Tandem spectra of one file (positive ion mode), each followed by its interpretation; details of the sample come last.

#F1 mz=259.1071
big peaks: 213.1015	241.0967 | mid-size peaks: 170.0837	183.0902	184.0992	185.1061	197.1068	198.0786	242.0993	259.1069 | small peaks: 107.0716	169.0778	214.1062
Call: Likely formula C14H14N2O3 ([M+H]+, ion C14H15N2O3+). tR 183 s.
Chance of each structure for C14H14N2O3 [M+H]+: 0.09 CC1CCc2ccc(N)c3c(=O)c(C(=O)O)cn1c23; 0.07 O=C(O)c1cccc2c(=O)n3c(nc12)CCCCC3 (in silico); 0.04 CC1CCc2cc(N)cc3c(=O)c(C(=O)O)cn1c23; 0.80 not listed
Annotated peaks: 183.0902 = C12H11N2+; 185.1061 = C12H13N2+; 197.1068 = C13H13N2+; 198.0786 = C12H10N2O+•; 213.1015 = C13H13N2O+; 241.0967 = C14H13N2O2+; 259.1069 = C14H15N2O3+ precursor

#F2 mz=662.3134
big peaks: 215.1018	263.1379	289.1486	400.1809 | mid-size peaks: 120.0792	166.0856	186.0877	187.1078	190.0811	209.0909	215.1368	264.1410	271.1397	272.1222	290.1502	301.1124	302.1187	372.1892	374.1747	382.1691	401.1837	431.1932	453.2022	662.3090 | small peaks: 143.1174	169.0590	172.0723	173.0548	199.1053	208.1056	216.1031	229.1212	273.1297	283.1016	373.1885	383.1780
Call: Likely formula C30H43N7O10 ([M+H]+, ion C30H44N7O10+). Class: Carboxylic acids and derivatives. tR 205 s.
Chance of each structure for C30H43N7O10 [M+H]+: 0.20 CC(C)C(N)C(=O)NC(CC(=O)O)C(=O)NCC(=O)NC(CCC(N)=O)C(=O)N1CCCC1C(=O)NC(Cc1ccccc1)C(=O)O (in silico); 0.80 not listed
Annotated peaks: 120.0792 = C8H10N+; 166.0856 = C9H12NO2+; 187.1078 = C8H15N2O3+; 190.0811 = C6H12N3O4+; 209.0909 = C10H13N2O3+; 229.1212 = C15H17O2+; 263.1379 = C14H19N2O3+; 271.1397 = C11H19N4O4+; 272.1222 = C11H18N3O5+; 289.1486 = C11H21N4O5+; 372.1892 = C20H26N3O4+; 373.1885 = C24H25N2O2+; 400.1809 = C16H26N5O7+; 431.1932 = C21H27N4O6+; 662.3090 = C30H44N7O10+ precursor

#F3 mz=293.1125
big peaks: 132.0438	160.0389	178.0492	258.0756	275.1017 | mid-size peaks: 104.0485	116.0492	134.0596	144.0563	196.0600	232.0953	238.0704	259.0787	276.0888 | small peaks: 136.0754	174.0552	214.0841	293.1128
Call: Ion formula C14H17N2O5+; adduct and structure open. tR 193 s.
Annotated peaks: 104.0485 = C7H6N+; 116.0492 = C8H6N+; 132.0438 = C8H6NO+; 134.0596 = C8H8NO+; 160.0389 = C9H6NO2+; 178.0492 = C9H8NO3+; 196.0600 = C9H10NO4+; 214.0841 = C13H12NO2+; 232.0953 = C13H14NO3+; 238.0704 = C11H12NO5+; 258.0756 = C14H12NO4+; 275.1017 = C14H15N2O4+; 293.1128 = C14H17N2O5+ precursor

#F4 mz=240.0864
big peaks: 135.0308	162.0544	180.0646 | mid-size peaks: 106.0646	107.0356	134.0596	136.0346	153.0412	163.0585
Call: Likely formula C11H13NO5 ([M+H]+, ion C11H14NO5+). Class: Carboxylic acids and derivatives. tR 198 s.
Annotated peaks: 106.0646 = C7H8N+; 134.0596 = C8H8NO+; 135.0308 = C7H5NO2+•; 153.0412 = C7H7NO3+•; 162.0544 = C9H8NO2+; 180.0646 = C9H10NO3+

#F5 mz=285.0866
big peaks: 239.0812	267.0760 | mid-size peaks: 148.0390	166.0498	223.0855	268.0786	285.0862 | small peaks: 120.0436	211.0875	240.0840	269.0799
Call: Likely formula C15H12N2O4 ([M+H]+, ion C15H13N2O4+). tR 176 s.
Chance of each structure for C15H12N2O4 [M+H]+: 0.07 Cc1ncc(CO)c(-c2nc3ccccc3c(=O)o2)c1O (in silico); 0.04 Griseoluteic acid, COc1ccc(CO)c2nc3cccc(C(=O)O)c3nc12; 0.89 not listed
Annotated peaks: 148.0390 = C8H6NO2+; 166.0498 = C8H8NO3+; 223.0855 = C14H11N2O+; 239.0812 = C14H11N2O2+; 267.0760 = C15H11N2O3+; 285.0862 = C15H13N2O4+ precursor

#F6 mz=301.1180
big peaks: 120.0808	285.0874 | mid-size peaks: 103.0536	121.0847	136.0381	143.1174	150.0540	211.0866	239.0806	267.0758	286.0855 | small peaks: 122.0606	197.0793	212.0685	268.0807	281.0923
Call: Likely formula C16H16N2O4 ([M+H]+, ion C16H17N2O4+). Class: Carboxylic acids and derivatives. tR 216 s.
Chance of each structure for C16H16N2O4 [M+H]+: 0.11 NC(Cc1ccccc1)C(=O)Nc1ccc(O)c(C(=O)O)c1 (in silico); 0.89 not listed
Annotated peaks: 103.0536 = C8H7+; 120.0808 = C8H10N+; 122.0606 = C7H8NO+; 136.0381 = C7H6NO2+; 150.0540 = C8H8NO2+; 211.0866 = C13H11N2O+; 239.0806 = C14H11N2O2+; 267.0758 = C15H11N2O3+; 285.0874 = C15H13N2O4+

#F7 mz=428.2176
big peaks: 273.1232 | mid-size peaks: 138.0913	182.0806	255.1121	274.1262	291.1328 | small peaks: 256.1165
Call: Ion formula C23H30N3O5+; adduct and structure open. tR 220 s.
Annotated peaks: 138.0913 = C8H12NO+; 182.0806 = C9H12NO3+; 255.1121 = C15H15N2O2+; 273.1232 = C15H17N2O3+; 291.1328 = C15H19N2O4+

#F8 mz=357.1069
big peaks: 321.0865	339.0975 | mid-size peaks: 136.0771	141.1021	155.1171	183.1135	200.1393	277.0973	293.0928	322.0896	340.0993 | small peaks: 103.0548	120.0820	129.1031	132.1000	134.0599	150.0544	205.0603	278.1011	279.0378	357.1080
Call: Likely formula C18H16N2O6 ([M+H]+, ion C18H17N2O6+). tR 191 s.
Chance of each structure for C18H16N2O6 [M+H]+: 0.06 minocromil, CCCc1c2nc(C(=O)O)cc(NC)c2cc2c(=O)cc(C(=O)O)oc12; 0.03 CC1(C)C=Cc2cc(-c3c(C(=O)O)c(N)[nH]c(=O)c3C(=O)O)ccc2O1; 0.03 CCCCc1cc2c(=O)cc(C(=O)O)[nH]c2c2c(=O)cc(C(=O)O)[nH]c12; 0.88 not listed
Annotated peaks: 150.0544 = C8H8NO2+; 277.0973 = C17H13N2O2+; 321.0865 = C18H13N2O4+; 339.0975 = C18H15N2O5+; 357.1080 = C18H17N2O6+ precursor

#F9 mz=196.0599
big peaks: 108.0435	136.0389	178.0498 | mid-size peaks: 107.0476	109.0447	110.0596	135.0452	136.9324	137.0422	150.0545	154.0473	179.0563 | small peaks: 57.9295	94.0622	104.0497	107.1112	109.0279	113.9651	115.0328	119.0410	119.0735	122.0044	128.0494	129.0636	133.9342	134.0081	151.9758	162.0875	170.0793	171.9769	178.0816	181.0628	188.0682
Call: Level 3: C9H9NO4 | [M+H]+ | N-Acetyl Mesalazine or isomer | CC(=O)Nc1ccc(O)c(C(=O)O)c1. Compound class: Benzene and substituted derivatives. tR 156 s.
Annotated peaks: 108.0435 = C6H6NO+; 110.0596 = C6H8NO+; 136.0389 = C7H6NO2+; 150.0545 = C8H8NO2+; 178.0498 = C9H8NO3+

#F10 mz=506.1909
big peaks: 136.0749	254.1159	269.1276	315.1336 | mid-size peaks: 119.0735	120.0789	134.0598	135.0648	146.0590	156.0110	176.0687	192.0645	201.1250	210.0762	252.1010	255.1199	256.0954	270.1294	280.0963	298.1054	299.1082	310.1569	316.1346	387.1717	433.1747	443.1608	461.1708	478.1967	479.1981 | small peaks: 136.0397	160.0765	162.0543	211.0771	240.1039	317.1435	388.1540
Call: Likely formula C27H27N3O7 ([M+H]+, ion C27H28N3O7+). Class: Carboxylic acids and derivatives. tR 189 s.
Chance of each structure for C27H27N3O7 [M+H]+: 0.14 NC1Cc2ccc(O)c(c2)Oc2ccc(cc2)CC(C(=O)O)NC(=O)C(Cc2ccc(O)cc2)NC1=O (in silico); 0.03 NC1Cc2ccc(cc2)Oc2cc(ccc2O)CC(C(=O)O)N=C(O)C(Cc2ccc(O)cc2)N=C1O (in silico); 0.83 not listed
Annotated peaks: 119.0735 = C8H9N+•; 134.0598 = C8H8NO+; 135.0648 = C5H11O4+; 136.0397 = C7H6NO2+; 136.0749 = C8H10NO+; 146.0590 = C9H8NO+; 176.0687 = C10H10NO2+; 192.0645 = C10H10NO3+; 210.0762 = C10H12NO4+; 252.1010 = C16H14NO2+; 254.1159 = C16H16NO2+; 256.0954 = C15H14NO3+; 269.1276 = C16H17N2O2+; 280.0963 = C17H14NO3+; 298.1054 = C17H16NO4+; 310.1569 = C23H20N+; 315.1336 = C17H19N2O4+; 433.1747 = C25H25N2O5+; 443.1608 = C26H23N2O5+; 461.1708 = C26H25N2O6+; 478.1967 = C26H28N3O6+

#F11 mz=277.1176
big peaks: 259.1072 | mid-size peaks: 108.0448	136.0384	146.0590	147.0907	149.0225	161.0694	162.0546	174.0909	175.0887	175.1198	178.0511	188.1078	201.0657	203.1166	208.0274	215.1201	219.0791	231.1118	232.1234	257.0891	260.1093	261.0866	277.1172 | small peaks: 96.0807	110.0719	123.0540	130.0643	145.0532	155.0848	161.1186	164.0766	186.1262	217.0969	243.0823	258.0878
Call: Likely formula C14H16N2O4 ([M+H]+, ion C14H17N2O4+). tR 146 s.
Annotated peaks: 96.0807 = C6H10N+; 108.0448 = C6H6NO+; 123.0540 = C6H7N2O+; 136.0384 = C7H6NO2+; 146.0590 = C9H8NO+; 147.0907 = C9H11N2+; 149.0225 = C8H5O3+; 155.0848 = C12H11+; 161.0694 = C9H9N2O+; 162.0546 = C9H8NO2+; 174.0909 = C11H12NO+; 201.0657 = C11H9N2O2+; 203.1166 = C12H15N2O+; 217.0969 = C12H13N2O2+; 231.1118 = C13H15N2O2+; 259.1072 = C14H15N2O3+; 261.0866 = C13H13N2O4+; 277.1172 = C14H17N2O4+ precursor

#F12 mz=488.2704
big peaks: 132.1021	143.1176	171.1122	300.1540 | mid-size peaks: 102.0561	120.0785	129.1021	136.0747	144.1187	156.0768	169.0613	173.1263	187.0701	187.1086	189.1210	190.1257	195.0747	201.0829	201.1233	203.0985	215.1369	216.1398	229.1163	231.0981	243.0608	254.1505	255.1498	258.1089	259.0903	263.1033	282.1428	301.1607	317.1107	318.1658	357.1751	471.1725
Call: Likely formula C21H37N5O8 ([M+H]+, ion C21H38N5O8+). tR 179 s.
Annotated peaks: 129.1021 = C6H13N2O+; 132.1021 = C6H14NO2+; 136.0747 = C8H10NO+; 143.1176 = C7H15N2O+; 156.0768 = C6H10N3O2+; 171.1122 = C8H15N2O2+; 187.0701 = C7H11N2O4+; 195.0747 = C9H11N2O3+; 201.1233 = C9H17N2O3+; 229.1163 = C10H17N2O4+; 231.0981 = C12H13N3O2+•; 243.0608 = C9H11N2O6+; 255.1498 = C16H19N2O+; 259.0903 = C10H15N2O6+; 282.1428 = C13H20N3O4+; 300.1540 = C13H22N3O5+; 301.1607 = C10H25N2O8+; 357.1751 = C15H25N4O6+

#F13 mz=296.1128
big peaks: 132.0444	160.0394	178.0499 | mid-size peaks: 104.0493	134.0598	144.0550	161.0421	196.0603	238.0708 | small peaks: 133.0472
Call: Likely formula C14H17NO6 ([M+H]+, ion C14H18NO6+). tR 176 s.
Annotated peaks: 104.0493 = C7H6N+; 132.0444 = C8H6NO+; 134.0598 = C8H8NO+; 160.0394 = C9H6NO2+; 178.0499 = C9H8NO3+; 196.0603 = C9H10NO4+; 238.0708 = C11H12NO5+

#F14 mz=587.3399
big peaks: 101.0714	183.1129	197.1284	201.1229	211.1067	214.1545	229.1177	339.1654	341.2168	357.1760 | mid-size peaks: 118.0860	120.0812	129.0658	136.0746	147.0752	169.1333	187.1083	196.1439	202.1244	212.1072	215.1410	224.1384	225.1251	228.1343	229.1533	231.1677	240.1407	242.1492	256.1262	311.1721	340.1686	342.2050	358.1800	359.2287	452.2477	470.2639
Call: Likely formula C26H46N6O9 ([M+H]+, ion C26H47N6O9+). Class: Carboxylic acids and derivatives. tR 223 s.
Annotated peaks: 101.0714 = C4H9N2O+; 118.0860 = C5H12NO2+; 120.0812 = C8H10N+; 129.0658 = C5H9N2O2+; 136.0746 = C8H10NO+; 147.0752 = C5H11N2O3+; 169.1333 = C9H17N2O+; 183.1129 = C9H15N2O2+; 196.1439 = C10H18N3O+; 197.1284 = C10H17N2O2+; 201.1229 = C9H17N2O3+; 211.1067 = C10H15N2O3+; 214.1545 = C10H20N3O2+; 224.1384 = C11H18N3O2+; 229.1533 = C11H21N2O3+; 242.1492 = C11H20N3O3+; 357.1760 = C15H25N4O6+; 452.2477 = C21H34N5O6+; 470.2639 = C24H34N6O4+•

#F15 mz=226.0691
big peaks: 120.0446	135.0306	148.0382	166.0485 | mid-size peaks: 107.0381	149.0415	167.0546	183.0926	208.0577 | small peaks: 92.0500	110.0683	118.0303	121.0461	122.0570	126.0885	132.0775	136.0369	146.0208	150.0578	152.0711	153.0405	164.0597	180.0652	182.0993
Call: Likely formula C10H11NO5 ([M+H]+, ion C10H12NO5+). tR 167 s.
Chance of each structure for C10H11NO5 [M+H]+: 0.17 O=C(O)CCNc1cc(C(=O)O)ccc1O (in silico); 0.83 not listed
Annotated peaks: 120.0446 = C7H6NO+; 135.0306 = C7H5NO2+•; 148.0382 = C8H6NO2+; 166.0485 = C8H8NO3+

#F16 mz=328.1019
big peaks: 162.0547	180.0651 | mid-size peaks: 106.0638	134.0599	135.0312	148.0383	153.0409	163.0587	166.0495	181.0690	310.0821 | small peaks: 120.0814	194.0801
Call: Likely formula C14H17NO8 ([M+H]+, ion C14H18NO8+). tR 206 s.
Annotated peaks: 106.0638 = C7H8N+; 134.0599 = C8H8NO+; 135.0312 = C7H5NO2+•; 148.0383 = C8H6NO2+; 162.0547 = C9H8NO2+; 166.0495 = C8H8NO3+; 180.0651 = C9H10NO3+; 194.0801 = C10H12NO3+

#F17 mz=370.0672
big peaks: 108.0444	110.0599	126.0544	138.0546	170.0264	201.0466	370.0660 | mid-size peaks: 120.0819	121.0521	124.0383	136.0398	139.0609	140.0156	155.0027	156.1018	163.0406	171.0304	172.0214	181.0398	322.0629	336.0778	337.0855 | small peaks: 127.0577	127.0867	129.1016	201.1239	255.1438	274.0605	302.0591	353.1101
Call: Likely formula C15H13F2N3O4S ([M+H]+, ion C15H14F2N3O4S+). Class: Benzimidazoles. tR 214 s.
Chance of each structure for C15H13F2N3O4S [M+H]+: 0.30 COc1c(CS(=O)c2nc3ccc(OC(F)F)cc3[nH]2)[nH]ccc1=O; 0.03 COc1c(CSc2nc3cc(O)c(OC(F)F)cc3[nH]2)[nH]ccc1=O (in silico); 0.67 not listed
Annotated peaks: 124.0383 = C6H6NO2+; 126.0544 = C6H8NO2+; 322.0629 = C14H10F2N3O4+; 336.0778 = C15H12F2N3O4+; 337.0855 = C15H13F2N3O4+•; 370.0660 = C15H14F2N3O4S+ precursor

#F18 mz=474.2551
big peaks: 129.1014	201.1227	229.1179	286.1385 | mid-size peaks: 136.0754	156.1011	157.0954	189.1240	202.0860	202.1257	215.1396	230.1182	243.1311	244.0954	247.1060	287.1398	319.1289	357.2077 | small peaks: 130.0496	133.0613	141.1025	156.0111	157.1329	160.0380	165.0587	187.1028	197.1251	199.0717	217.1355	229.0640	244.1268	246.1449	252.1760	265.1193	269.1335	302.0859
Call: Likely formula C20H35N5O8 ([M+H]+, ion C20H36N5O8+). tR 161 s.
Annotated peaks: 129.1014 = C6H13N2O+; 130.0496 = C5H8NO3+; 136.0754 = C8H10NO+; 141.1025 = C7H13N2O+; 156.1011 = C8H14NO2+; 160.0380 = C9H6NO2+; 199.0717 = C8H11N2O4+; 201.1227 = C9H17N2O3+; 202.0860 = C12H12NO2+; 229.1179 = C10H17N2O4+; 243.1311 = C9H17N5O3+•; 244.0954 = C14H14NO3+; 244.1268 = C10H18N3O4+; 247.1060 = C13H15N2O3+; 286.1385 = C12H20N3O5+

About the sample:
The study covers: Homo sapiens, Rattus norvegicus
MS platform: maXis
Preparation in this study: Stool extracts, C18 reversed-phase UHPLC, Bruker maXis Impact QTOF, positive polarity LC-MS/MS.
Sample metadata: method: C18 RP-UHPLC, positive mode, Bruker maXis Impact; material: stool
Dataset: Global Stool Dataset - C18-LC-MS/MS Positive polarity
Keywords: Stool
